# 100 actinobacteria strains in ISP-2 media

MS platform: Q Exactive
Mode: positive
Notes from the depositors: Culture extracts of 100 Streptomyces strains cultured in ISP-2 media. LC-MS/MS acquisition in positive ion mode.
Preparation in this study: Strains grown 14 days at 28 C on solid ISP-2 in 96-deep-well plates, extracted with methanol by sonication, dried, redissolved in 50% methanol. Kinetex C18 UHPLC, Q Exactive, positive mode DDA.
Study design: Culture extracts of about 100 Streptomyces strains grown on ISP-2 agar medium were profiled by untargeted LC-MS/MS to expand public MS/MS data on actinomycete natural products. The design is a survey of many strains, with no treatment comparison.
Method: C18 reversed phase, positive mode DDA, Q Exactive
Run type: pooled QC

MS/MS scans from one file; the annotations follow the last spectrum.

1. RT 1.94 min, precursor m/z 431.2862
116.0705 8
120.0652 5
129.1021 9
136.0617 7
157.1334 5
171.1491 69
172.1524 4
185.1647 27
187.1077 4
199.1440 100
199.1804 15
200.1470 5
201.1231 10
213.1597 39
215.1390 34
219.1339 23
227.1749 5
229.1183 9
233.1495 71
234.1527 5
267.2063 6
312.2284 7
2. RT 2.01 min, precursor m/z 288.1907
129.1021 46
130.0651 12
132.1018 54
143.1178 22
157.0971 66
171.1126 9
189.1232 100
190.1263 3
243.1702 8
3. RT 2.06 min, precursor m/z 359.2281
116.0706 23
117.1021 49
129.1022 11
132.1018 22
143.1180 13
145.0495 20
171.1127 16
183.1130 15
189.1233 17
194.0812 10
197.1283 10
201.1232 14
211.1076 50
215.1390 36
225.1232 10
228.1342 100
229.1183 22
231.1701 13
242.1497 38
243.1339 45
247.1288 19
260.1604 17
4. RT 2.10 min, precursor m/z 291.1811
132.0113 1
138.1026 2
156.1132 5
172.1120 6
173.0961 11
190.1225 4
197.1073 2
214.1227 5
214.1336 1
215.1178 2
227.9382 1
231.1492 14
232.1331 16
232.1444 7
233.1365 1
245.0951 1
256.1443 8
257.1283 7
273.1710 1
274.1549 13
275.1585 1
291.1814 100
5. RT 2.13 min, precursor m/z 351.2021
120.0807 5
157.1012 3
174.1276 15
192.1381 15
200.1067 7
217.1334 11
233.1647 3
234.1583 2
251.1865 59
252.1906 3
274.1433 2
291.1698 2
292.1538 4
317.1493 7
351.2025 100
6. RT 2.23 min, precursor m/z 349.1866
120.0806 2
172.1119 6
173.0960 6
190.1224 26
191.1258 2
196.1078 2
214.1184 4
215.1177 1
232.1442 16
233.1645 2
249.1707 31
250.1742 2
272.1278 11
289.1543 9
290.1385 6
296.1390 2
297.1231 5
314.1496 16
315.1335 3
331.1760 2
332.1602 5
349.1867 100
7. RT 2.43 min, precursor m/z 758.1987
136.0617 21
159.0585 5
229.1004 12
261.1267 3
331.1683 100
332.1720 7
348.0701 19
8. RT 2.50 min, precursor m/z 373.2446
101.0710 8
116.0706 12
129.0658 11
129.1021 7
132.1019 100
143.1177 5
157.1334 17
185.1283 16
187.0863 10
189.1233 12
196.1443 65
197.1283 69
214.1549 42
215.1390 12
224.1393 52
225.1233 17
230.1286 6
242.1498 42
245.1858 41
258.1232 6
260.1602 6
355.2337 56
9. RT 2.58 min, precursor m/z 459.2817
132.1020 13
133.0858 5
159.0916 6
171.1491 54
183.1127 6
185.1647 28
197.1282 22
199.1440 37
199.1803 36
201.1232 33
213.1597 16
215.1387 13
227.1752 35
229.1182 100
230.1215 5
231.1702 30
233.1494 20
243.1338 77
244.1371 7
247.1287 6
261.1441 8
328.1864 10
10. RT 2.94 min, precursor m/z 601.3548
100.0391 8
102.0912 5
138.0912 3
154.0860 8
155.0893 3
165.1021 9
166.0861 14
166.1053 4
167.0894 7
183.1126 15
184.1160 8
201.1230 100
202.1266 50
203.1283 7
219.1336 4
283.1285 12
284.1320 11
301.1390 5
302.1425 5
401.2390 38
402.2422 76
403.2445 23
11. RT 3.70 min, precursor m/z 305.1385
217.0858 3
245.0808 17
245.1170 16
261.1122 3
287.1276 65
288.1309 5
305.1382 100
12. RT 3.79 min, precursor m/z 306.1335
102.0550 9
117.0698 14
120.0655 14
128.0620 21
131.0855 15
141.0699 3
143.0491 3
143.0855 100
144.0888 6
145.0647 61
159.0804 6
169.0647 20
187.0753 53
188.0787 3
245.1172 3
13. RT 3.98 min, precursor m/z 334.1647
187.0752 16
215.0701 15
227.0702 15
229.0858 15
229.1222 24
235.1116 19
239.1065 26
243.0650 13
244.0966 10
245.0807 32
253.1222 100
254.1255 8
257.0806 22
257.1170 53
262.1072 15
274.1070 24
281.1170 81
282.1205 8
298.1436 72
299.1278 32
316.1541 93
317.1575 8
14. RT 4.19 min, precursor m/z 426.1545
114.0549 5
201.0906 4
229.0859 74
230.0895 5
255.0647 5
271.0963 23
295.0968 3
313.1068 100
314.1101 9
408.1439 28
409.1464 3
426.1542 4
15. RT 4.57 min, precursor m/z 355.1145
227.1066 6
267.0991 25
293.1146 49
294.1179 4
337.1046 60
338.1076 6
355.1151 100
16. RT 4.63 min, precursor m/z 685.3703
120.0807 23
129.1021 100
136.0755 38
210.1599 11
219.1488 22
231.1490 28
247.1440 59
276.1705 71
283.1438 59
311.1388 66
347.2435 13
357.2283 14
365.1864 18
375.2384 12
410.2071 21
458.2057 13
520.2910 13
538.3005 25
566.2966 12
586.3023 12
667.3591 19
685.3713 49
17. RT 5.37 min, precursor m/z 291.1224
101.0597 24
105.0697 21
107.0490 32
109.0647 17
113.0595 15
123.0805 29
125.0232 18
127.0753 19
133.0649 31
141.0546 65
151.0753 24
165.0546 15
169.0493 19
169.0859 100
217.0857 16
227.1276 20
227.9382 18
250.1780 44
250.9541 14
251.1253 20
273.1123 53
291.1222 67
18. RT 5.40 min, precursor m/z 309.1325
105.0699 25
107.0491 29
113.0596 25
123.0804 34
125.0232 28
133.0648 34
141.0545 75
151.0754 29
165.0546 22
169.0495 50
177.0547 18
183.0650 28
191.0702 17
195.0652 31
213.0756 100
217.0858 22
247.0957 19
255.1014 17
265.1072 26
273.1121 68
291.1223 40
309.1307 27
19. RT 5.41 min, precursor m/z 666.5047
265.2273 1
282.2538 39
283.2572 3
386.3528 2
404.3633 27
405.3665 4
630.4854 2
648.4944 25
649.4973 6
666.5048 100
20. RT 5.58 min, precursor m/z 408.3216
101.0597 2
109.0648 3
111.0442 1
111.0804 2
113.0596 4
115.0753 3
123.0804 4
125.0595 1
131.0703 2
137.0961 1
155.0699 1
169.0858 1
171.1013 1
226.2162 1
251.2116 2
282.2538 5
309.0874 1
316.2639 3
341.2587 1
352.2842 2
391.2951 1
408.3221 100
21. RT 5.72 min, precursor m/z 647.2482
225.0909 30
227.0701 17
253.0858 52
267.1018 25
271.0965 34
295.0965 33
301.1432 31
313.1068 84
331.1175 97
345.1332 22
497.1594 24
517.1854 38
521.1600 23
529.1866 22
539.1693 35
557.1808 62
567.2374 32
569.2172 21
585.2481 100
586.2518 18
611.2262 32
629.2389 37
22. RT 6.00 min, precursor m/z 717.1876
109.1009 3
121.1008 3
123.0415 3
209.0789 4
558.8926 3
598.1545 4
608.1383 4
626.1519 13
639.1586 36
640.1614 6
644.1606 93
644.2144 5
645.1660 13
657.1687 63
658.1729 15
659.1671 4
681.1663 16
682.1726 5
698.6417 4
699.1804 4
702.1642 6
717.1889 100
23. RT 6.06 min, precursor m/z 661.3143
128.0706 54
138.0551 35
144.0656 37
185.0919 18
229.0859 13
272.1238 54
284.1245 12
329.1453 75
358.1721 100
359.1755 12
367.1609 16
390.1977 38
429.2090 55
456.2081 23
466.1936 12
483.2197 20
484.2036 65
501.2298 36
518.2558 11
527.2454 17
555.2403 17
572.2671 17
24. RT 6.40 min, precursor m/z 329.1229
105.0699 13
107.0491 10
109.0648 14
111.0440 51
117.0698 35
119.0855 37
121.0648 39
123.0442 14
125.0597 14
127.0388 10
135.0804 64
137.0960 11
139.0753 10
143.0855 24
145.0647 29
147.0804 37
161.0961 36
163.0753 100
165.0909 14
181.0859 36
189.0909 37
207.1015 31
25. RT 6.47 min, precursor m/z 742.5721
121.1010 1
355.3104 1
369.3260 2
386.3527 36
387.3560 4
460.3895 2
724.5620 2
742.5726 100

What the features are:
1 (431.2862): Ion C20H39N4O6+, likely [M+H]+ of C20H38N4O6; structure open.
Peaks:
  116.0705 = C5H10NO2+
  120.0652 = C4H10NO3+
  129.1021 = C6H13N2O+
  157.1334 = C8H17N2O+
  171.1491 = C9H19N2O+
  185.1647 = C10H21N2O+
  187.1077 = C8H15N2O3+
  199.1440 = C10H19N2O2+
  199.1804 = C11H23N2O+
  201.1231 = C9H17N2O3+
  213.1597 = C11H21N2O2+
  215.1390 = C10H19N2O3+
  219.1339 = C9H19N2O4+
  227.1749 = C12H23N2O2+
  229.1183 = C10H17N2O4+
  233.1495 = C10H21N2O4+
  267.2063 = C15H27N2O2+
  312.2284 = C16H30N3O3+
2 (288.1907): Ion C13H26N3O4+, likely [M+H]+ of C13H25N3O4; structure open. Likely class: Polypeptides.
Chance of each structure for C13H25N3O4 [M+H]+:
  Val-Gly-Ile, CCC(C)C(NC(=O)CNC(=O)C(N)C(C)C)C(=O)O, p=0.16
  Val-Gly-Leu, CC(C)CC(NC(=O)CNC(=O)C(N)C(C)C)C(=O)O, p=0.04
  none of these, p=0.80
Peaks:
  129.1021 = C6H13N2O+
  130.0651 = C9H8N+
  132.1018 = C6H14NO2+
  143.1178 = C7H15N2O+
  157.0971 = C7H13N2O2+
  171.1126 = C8H15N2O2+
  189.1232 = C8H17N2O3+
  243.1702 = C12H23N2O3+
3 (359.2281): Ion C16H31N4O5+, likely [M+H]+ of C16H30N4O5; structure open.
Peaks:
  116.0706 = C5H10NO2+
  117.1021 = C5H13N2O+
  129.1022 = C6H13N2O+
  132.1018 = C6H14NO2+
  143.1180 = C7H15N2O+
  145.0495 = C6H9O4+
  171.1127 = C8H15N2O2+
  183.1130 = C9H15N2O2+
  189.1233 = C8H17N2O3+
  194.0812 = C10H12NO3+
  197.1283 = C10H17N2O2+
  201.1232 = C9H17N2O3+
  211.1076 = C10H15N2O3+
  215.1390 = C10H19N2O3+
  225.1232 = C11H17N2O3+
  228.1342 = C10H18N3O3+
  229.1183 = C10H17N2O4+
  231.1701 = C11H23N2O3+
  242.1497 = C11H20N3O3+
  243.1339 = C11H19N2O4+
  247.1288 = C10H19N2O5+
  260.1604 = C11H22N3O4+
4 (291.1811): Ion C15H23N4O2+, likely [M+H]+ of C15H22N4O2; structure open.
Peaks:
  138.1026 = C7H12N3+
  156.1132 = C7H14N3O+
  172.1120 = C12H14N+
  173.0961 = C12H13O+
  190.1225 = C12H16NO+
  197.1073 = C13H13N2+
  214.1227 = C14H16NO+
  214.1336 = C13H16N3+
  215.1178 = C13H15N2O+
  231.1492 = C14H19N2O+
  232.1331 = C14H18NO2+
  232.1444 = C13H18N3O+
  256.1443 = C15H18N3O+
  273.1710 = C15H21N4O+
  274.1549 = C15H20N3O2+
  291.1814 = C15H23N4O2+ (precursor)
5 (351.2021): Ion C17H27N4O4+, likely [M+H]+ of C17H26N4O4; structure open.
Chance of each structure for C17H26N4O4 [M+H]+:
  NC(N)=NCCCC(O)C(Cc1ccccc1)NC(=O)CCC(=O)O (in silico), p=0.21
  none of these, p=0.79
Peaks:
  120.0807 = C8H10N+
  157.1012 = C12H13+
  174.1276 = C12H16N+
  192.1381 = C12H18NO+
  200.1067 = C13H14NO+
  217.1334 = C13H17N2O+
  233.1647 = C14H21N2O+
  251.1865 = C13H23N4O+
  292.1538 = C16H22NO4+
  351.2025 = C17H27N4O4+ (precursor)
6 (349.1866): Ion C17H25N4O4+, likely [M+H]+ of C17H24N4O4; structure open.
Peaks:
  120.0806 = C8H10N+
  172.1119 = C12H14N+
  173.0960 = C12H13O+
  190.1224 = C12H16NO+
  196.1078 = C9H14N3O2+
  214.1184 = C9H16N3O3+
  215.1177 = C13H15N2O+
  232.1442 = C13H18N3O+
  233.1645 = C14H21N2O+
  249.1707 = C13H21N4O+
  272.1278 = C16H18NO3+
  289.1543 = C16H21N2O3+
  290.1385 = C16H20NO4+
  296.1390 = C17H18N3O2+
  314.1496 = C17H20N3O3+
  331.1760 = C17H23N4O3+
  332.1602 = C17H22N3O4+
  349.1867 = C17H25N4O4+ (precursor)
7 (758.1987): The ion is C25H42N7O14P2S+. Likely class: Fatty Acyls.
Peaks:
  136.0617 = C5H6N5+
  159.0585 = C6H11N2OS+
8 (373.2446): Ion C17H33N4O5+, likely [M+H]+ of C17H32N4O5; structure open.
Peaks:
  101.0710 = C4H9N2O+
  116.0706 = C5H10NO2+
  129.0658 = C5H9N2O2+
  129.1021 = C6H13N2O+
  132.1019 = C6H14NO2+
  143.1177 = C7H15N2O+
  157.1334 = C8H17N2O+
  185.1283 = C9H17N2O2+
  187.0863 = C11H11N2O+
  189.1233 = C8H17N2O3+
  196.1443 = C10H18N3O+
  197.1283 = C10H17N2O2+
  214.1549 = C10H20N3O2+
  215.1390 = C10H19N2O3+
  224.1393 = C11H18N3O2+
  225.1233 = C11H17N2O3+
  242.1498 = C11H20N3O3+
  245.1858 = C12H25N2O3+
  260.1602 = C11H22N3O4+
  355.2337 = C17H31N4O4+
9 (459.2817): Ion C21H39N4O7+, likely [M+H]+ of C21H38N4O7; structure open.
Peaks:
  132.1020 = C6H14NO2+
  133.0858 = C6H13O3+
  159.0916 = C10H11N2+
  171.1491 = C9H19N2O+
  183.1127 = C9H15N2O2+
  185.1647 = C10H21N2O+
  197.1282 = C10H17N2O2+
  199.1440 = C10H19N2O2+
  199.1803 = C11H23N2O+
  201.1232 = C9H17N2O3+
  213.1597 = C11H21N2O2+
  215.1387 = C10H19N2O3+
  227.1752 = C12H23N2O2+
  229.1182 = C10H17N2O4+
  231.1702 = C11H23N2O3+
  233.1494 = C10H21N2O4+
  243.1338 = C11H19N2O4+
  247.1287 = C10H19N2O5+
  261.1441 = C11H21N2O5+
  328.1864 = C15H26N3O5+
10 (601.3548): Ion C27H49N6O9+, likely [M+H]+ of C27H48N6O9; structure open.
Chance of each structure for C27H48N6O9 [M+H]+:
  deferrioxamine E, O=C1CCC(O)=NCCCCCN(O)C(=O)CCC(O)=NCCCCCN(O)C(=O)CCC(O)=NCCCCCN1O, p=0.23
  none of these, p=0.77
Peaks:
  100.0391 = C4H6NO2+
  102.0912 = C5H12NO+
  154.0860 = C8H12NO2+
  165.1021 = C9H13N2O+
  166.0861 = C9H12NO2+
  183.1126 = C9H15N2O2+
  201.1230 = C9H17N2O3+
  283.1285 = C13H19N2O5+
  301.1390 = C13H21N2O6+
  401.2390 = C18H33N4O6+
11 (305.1385): Ion C17H21O5+, likely [M+H]+ of C17H20O5; structure open.
Peaks:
  217.0858 = C13H13O3+
  245.0808 = C14H13O4+
  245.1170 = C15H17O3+
  261.1122 = C15H17O4+
  287.1276 = C17H19O4+
  305.1382 = C17H21O5+ (precursor)
12 (306.1335): Ion C16H20NO5+, likely [M+H]+ of C16H19NO5; structure open.
Peaks:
  102.0550 = C4H8NO2+
  117.0698 = C9H9+
  120.0655 = C4H10NO3+
  128.0620 = C10H8+•
  131.0855 = C10H11+
  143.0855 = C11H11+
  145.0647 = C10H9O+
  159.0804 = C11H11O+
  169.0647 = C12H9O+
  187.0753 = C12H11O2+
13 (334.1647): The ion is C18H24NO5+.
Peaks:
  187.0752 = C12H11O2+
  215.0701 = C13H11O3+
  229.0858 = C14H13O3+
  229.1222 = C15H17O2+
  235.1116 = C17H15O+
  239.1065 = C16H15O2+
  244.0966 = C14H14NO3+
  245.0807 = C14H13O4+
  253.1222 = C17H17O2+
  257.0806 = C15H13O4+
  257.1170 = C16H17O3+
  262.1072 = C14H16NO4+
  274.1070 = C15H16NO4+
  281.1170 = C18H17O3+
  298.1436 = C18H20NO3+
  299.1278 = C18H19O4+
  316.1541 = C18H22NO4+
14 (426.1545): Best ion formula, uncertain: C23H24NO7+.
Peaks:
  114.0549 = C5H8NO2+
  201.0906 = C13H13O2+
  229.0859 = C14H13O3+
  255.0647 = C15H11O4+
  271.0963 = C16H15O4+
  313.1068 = C18H17O5+
  408.1439 = C23H22NO6+
  426.1542 = C23H24NO7+ (precursor)
15 (355.1145): Ion C18H20NaO6+, likely [M+Na]+ of C18H20O6; structure open.
Peaks:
  227.1066 = C15H15O2+
  267.0991 = C15H16NaO3+
  293.1146 = C17H18NaO3+
  337.1046 = C18H18NaO5+
  355.1151 = C18H20NaO6+ (precursor)
16 (685.3703): Ion C38H49N6O6+, likely [M+H]+ of C38H48N6O6; structure open. Likely class: Carboxylic acids and derivatives.
Peaks:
  120.0807 = C8H10N+
  129.1021 = C6H13N2O+
  136.0755 = C8H10NO+
  210.1599 = C11H20N3O+
  219.1488 = C13H19N2O+
  231.1490 = C14H19N2O+
  247.1440 = C14H19N2O2+
  276.1705 = C15H22N3O2+
  283.1438 = C17H19N2O2+
  311.1388 = C18H19N2O3+
  357.2283 = C20H29N4O2+
  365.1864 = C22H25N2O3+
  375.2384 = C20H31N4O3+
  410.2071 = C23H28N3O4+
  458.2057 = C25H26N6O3+•
  520.2910 = C29H38N5O4+
  538.3005 = C29H40N5O5+
  566.2966 = C30H40N5O6+
  586.3023 = C33H40N5O5+
  667.3591 = C38H47N6O5+
  685.3713 = C38H49N6O6+ (precursor)
17 (291.1224): The ion is C16H19O5+.
Peaks:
  101.0597 = C5H9O2+
  105.0697 = C8H9+
  107.0490 = C7H7O+
  109.0647 = C7H9O+
  113.0595 = C6H9O2+
  123.0805 = C8H11O+
  125.0232 = C6H5O3+
  127.0753 = C7H11O2+
  133.0649 = C9H9O+
  141.0546 = C7H9O3+
  151.0753 = C9H11O2+
  165.0546 = C9H9O3+
  169.0493 = C8H9O4+
  169.0859 = C9H13O3+
  217.0857 = C13H13O3+
  273.1123 = C16H17O4+
  291.1222 = C16H19O5+ (precursor)
18 (309.1325): Best ion formula, uncertain: C16H21O6+.
Peaks:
  105.0699 = C8H9+
  107.0491 = C7H7O+
  113.0596 = C6H9O2+
  123.0804 = C8H11O+
  125.0232 = C6H5O3+
  133.0648 = C9H9O+
  141.0545 = C7H9O3+
  151.0754 = C9H11O2+
  165.0546 = C9H9O3+
  169.0495 = C8H9O4+
  177.0547 = C10H9O3+
  183.0650 = C9H11O4+
  191.0702 = C11H11O3+
  195.0652 = C10H11O4+
  213.0756 = C10H13O5+
  217.0858 = C13H13O3+
  247.0957 = C14H15O4+
  255.1014 = C16H15O3+
  265.1072 = C14H17O5+
  273.1121 = C16H17O4+
  291.1223 = C16H19O5+
  309.1307 = C16H21O6+ (precursor)
19 (666.5047): Formula only (level 4): ion C37H68N3O7+; adduct uncertain.
Peaks:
  282.2538 = C16H32N3O+
  386.3528 = C25H44N3+
  404.3633 = C25H46N3O+
  630.4854 = C37H64N3O5+
  648.4944 = C37H66N3O6+
  666.5048 = C37H68N3O7+ (precursor)
20 (408.3216): The ion is C23H42N3O3+.
Chance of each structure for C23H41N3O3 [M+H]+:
  C=C(C1CCCCC1)C1CCC(C)(O)C2CC(O)C(O)(CCNC(=N)NC)C2C1, p=0.13
  CNC(=N)NCCC1(O)CCC2C1CC(C1(C3CCCCC3)CO1)CCC2(C)O (in silico), p=0.03
  none of these, p=0.84
Peaks:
  101.0597 = C5H9O2+
  109.0648 = C7H9O+
  111.0442 = C6H7O2+
  111.0804 = C7H11O+
  113.0596 = C6H9O2+
  115.0753 = C6H11O2+
  123.0804 = C8H11O+
  125.0595 = C7H9O2+
  131.0703 = C6H11O3+
  137.0961 = C9H13O+
  155.0699 = C8H11O3+
  169.0858 = C9H13O3+
  171.1013 = C9H15O3+
  226.2162 = C14H28NO+
  251.2116 = C15H27N2O+
  282.2538 = C16H32N3O+
  316.2639 = C21H34NO+
  341.2587 = C22H33N2O+
  352.2842 = C21H38NO3+
  391.2951 = C23H39N2O3+
  408.3221 = C23H42N3O3+ (precursor)
21 (647.2482): Ion C36H39O11+, likely [M+H]+ of C36H38O11; structure open.
Peaks:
  225.0909 = C15H13O2+
  227.0701 = C14H11O3+
  253.0858 = C16H13O3+
  267.1018 = C17H15O3+
  271.0965 = C16H15O4+
  295.0965 = C18H15O4+
  301.1432 = C18H21O4+
  313.1068 = C18H17O5+
  331.1175 = C18H19O6+
  345.1332 = C19H21O6+
  497.1594 = C30H25O7+
  517.1854 = C30H29O8+
  529.1866 = C31H29O8+
  557.1808 = C32H29O9+
  567.2374 = C35H35O7+
  569.2172 = C34H33O8+
  585.2481 = C35H37O8+
  611.2262 = C36H35O9+
  629.2389 = C36H37O10+
22 (717.1876): Best formula C30H30F2N8O9S as [M+H]+; not identified further.
Peaks:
  626.1519 = C29H26F2N5O7S+
  639.1586 = C28H25F2N8O6S+
  644.1606 = C29H28F2N5O8S+
  657.1687 = C28H27F2N8O7S+
  659.1671 = C27H28FN8O9S+
  681.1663 = C30H27F2N8O7S+
  717.1889 = C30H31F2N8O9S+ (precursor)
23 (661.3143): Ion C26H45N8O12+, likely [M+H]+ of C26H44N8O12; structure open.
Peaks:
  128.0706 = C6H10NO2+
  138.0551 = C7H8NO2+
  144.0656 = C6H10NO3+
  185.0919 = C8H13N2O3+
  229.0859 = C14H13O3+
  272.1238 = C11H18N3O5+
  329.1453 = C13H21N4O6+
  358.1721 = C14H24N5O6+
  367.1609 = C16H23N4O6+
  429.2090 = C17H29N6O7+
  466.1936 = C20H28N5O8+
  483.2197 = C20H31N6O8+
  484.2036 = C20H30N5O9+
  501.2298 = C20H33N6O9+
  518.2558 = C20H36N7O9+
  527.2454 = C22H35N6O9+
  555.2403 = C23H35N6O10+
  572.2671 = C23H38N7O10+
24 (329.1229): Ion C15H21O8+, likely [M+H]+ of C15H20O8; structure open.
Peaks:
  105.0699 = C8H9+
  107.0491 = C7H7O+
  109.0648 = C7H9O+
  111.0440 = C6H7O2+
  117.0698 = C9H9+
  119.0855 = C9H11+
  121.0648 = C8H9O+
  123.0442 = C7H7O2+
  125.0597 = C7H9O2+
  127.0388 = C6H7O3+
  135.0804 = C9H11O+
  137.0960 = C9H13O+
  139.0753 = C8H11O2+
  143.0855 = C11H11+
  145.0647 = C10H9O+
  147.0804 = C10H11O+
  161.0961 = C11H13O+
  163.0753 = C10H11O2+
  165.0909 = C10H13O2+
  181.0859 = C10H13O3+
  189.0909 = C12H13O2+
  207.1015 = C12H15O3+
25 (742.5721): Unknown.
